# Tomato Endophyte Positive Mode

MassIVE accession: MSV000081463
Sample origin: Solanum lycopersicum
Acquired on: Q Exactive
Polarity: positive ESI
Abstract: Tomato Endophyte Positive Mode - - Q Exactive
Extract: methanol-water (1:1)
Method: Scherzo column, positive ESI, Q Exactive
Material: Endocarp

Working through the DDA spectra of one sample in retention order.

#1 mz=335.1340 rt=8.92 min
71.0131:21[C3H3O2+] 73.0288:31[C3H5O2+] 81.0702:12[C6H9+] 85.0287:78[C4H5O2+] 85.0650:98[C5H9O+] 93.0701:7[C7H9+] 95.0129:7[C5H3O2+] 95.0858:9[C7H11+] 97.0286:31[C5H5O2+] 99.0077:12[C4H3O3+] 101.0235:11[C4H5O3+] 103.0391:10[C4H7O3+] 103.0755:21[C5H11O2+] 109.0285:7[C6H5O2+] 113.0235:35[C5H5O3+] 121.0650:8[C8H9O+] 131.0342:28[C5H7O4+] 141.0184:28[C6H5O4+] 145.0498:5[C6H9O4+] 159.0291:10[C6H7O5+] 159.0658:6[C7H11O4+] 159.1020:100[C8H15O3+] 169.0499:6[C8H9O4+] 187.0601:5[C8H11O5+] 197.0455:5 201.1123:16[C10H17O4+] 215.0556:11[C9H11O6+] 335.1343:17[precursor]
Annotation: Composition C14H23O9+; not identified further. Estimated probability 0.98.

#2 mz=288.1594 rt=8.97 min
79.0546:4[C6H7+] 91.0545:7[C7H7+] 93.0701:11[C7H9+] 95.0493:4[C6H7O+] 103.0544:8[C8H7+] 105.0701:26[C8H9+] 115.0545:18[C9H7+] 121.0650:100[C8H9O+] 133.0650:83[C9H9O+] 151.0757:72[C9H11O2+] 167.0343:19 288.1595:62[precursor]
Annotation: Composition C17H22NO3+; not identified further. Estimated probability 1.00.

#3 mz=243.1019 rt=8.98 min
129.0700:5[C10H9+] 152.0623:6 153.0702:5[C12H9+ (C3H6O3 lost)] 154.0780:3 155.0858:14[C12H11+ (C3H4O3 lost)] 165.0701:4[C13H9+ (C2H6O3 lost)] 167.0859:12[C13H11+ (C2H4O3 lost)] 171.0444:3[C11H7O2+ (C4H8O lost)] 182.0731:3 183.0807:7[C13H11O+ (C2H4O2 lost)] 184.0885:11[C13H12O+•] 185.0595:4[C12H9O2+ (C3H6O lost)] 185.0963:5[C13H13O+ (C2H2O2 lost)] 195.0807:70[C14H11O+ (CH4O2 lost)] 212.0836:11[C14H12O2+•] 213.0913:8[C14H13O2+ (CH2O lost)] 243.1019:100[precursor]
Annotation: Composition C15H15O3+; not identified further. Estimated probability 0.99.
